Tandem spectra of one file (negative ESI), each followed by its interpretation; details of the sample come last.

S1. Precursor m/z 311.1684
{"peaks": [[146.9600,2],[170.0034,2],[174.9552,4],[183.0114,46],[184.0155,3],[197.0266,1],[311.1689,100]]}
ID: C17H27O3S-; most likely C17H28O3S as [M-H]-. No structure assigned. Class: Benzene and substituted derivatives. (p = 0.98). RT = 516 s Energy setting: 40.
Annotated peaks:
183.0114 = C8H7O3S-
311.1689 = C17H27O3S- (precursor)
Chance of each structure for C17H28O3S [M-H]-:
4-undecan-3-ylbenzenesulfonic acid, CCCCCCCCC(CC)c1ccc(S(=O)(=O)O)cc1 13%
4-undecan-6-ylbenzenesulfonic acid, CCCCCC(CCCCC)c1ccc(S(=O)(=O)O)cc1 11%
C11-LAS, CCCCCCC(CCCC)c1ccc(S(=O)(=O)O)cc1 7%
4-undecan-2-ylbenzenesulfonic acid, CCCCCCCCCC(C)c1ccc(S(=O)(=O)O)cc1 7%
not listed 62%

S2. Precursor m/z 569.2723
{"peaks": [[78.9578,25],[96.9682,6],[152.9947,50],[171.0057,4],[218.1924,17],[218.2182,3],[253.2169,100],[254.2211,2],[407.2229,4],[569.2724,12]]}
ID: C25H46O12P-; most likely C25H47O12P as [M-H]-. No structure assigned. Class: Glycerophospholipids. (p = 0.96). RT = 515 s Energy setting: 40.
Annotated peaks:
78.9578 = O3P-
96.9682 = H2O4P-
152.9947 = C3H6O5P-
171.0057 = C3H8O6P-
253.2169 = C16H29O2-
569.2724 = C25H46O12P- (precursor)

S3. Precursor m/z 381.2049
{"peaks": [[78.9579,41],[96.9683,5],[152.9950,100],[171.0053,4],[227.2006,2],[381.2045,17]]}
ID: Composition C17H34O7P-; not identified further. Class: Glycerophospholipids. (p = 1.00). RT = 515 s Energy setting: 40.
Annotated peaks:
78.9579 = O3P-
96.9683 = H2O4P-
152.9950 = C3H6O5P-
381.2045 = C17H34O7P- (precursor)

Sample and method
Species: Edwardsiella tarda
MS platform: Agilent 6470A
Preparation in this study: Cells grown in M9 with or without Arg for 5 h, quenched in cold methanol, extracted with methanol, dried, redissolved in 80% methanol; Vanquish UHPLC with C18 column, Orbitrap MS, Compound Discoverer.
Time: 5 h
Strain: ATCC 15947
Treatment: control (no arginine)
Material: Bacterial cells
Medium: M9 minimal medium
Data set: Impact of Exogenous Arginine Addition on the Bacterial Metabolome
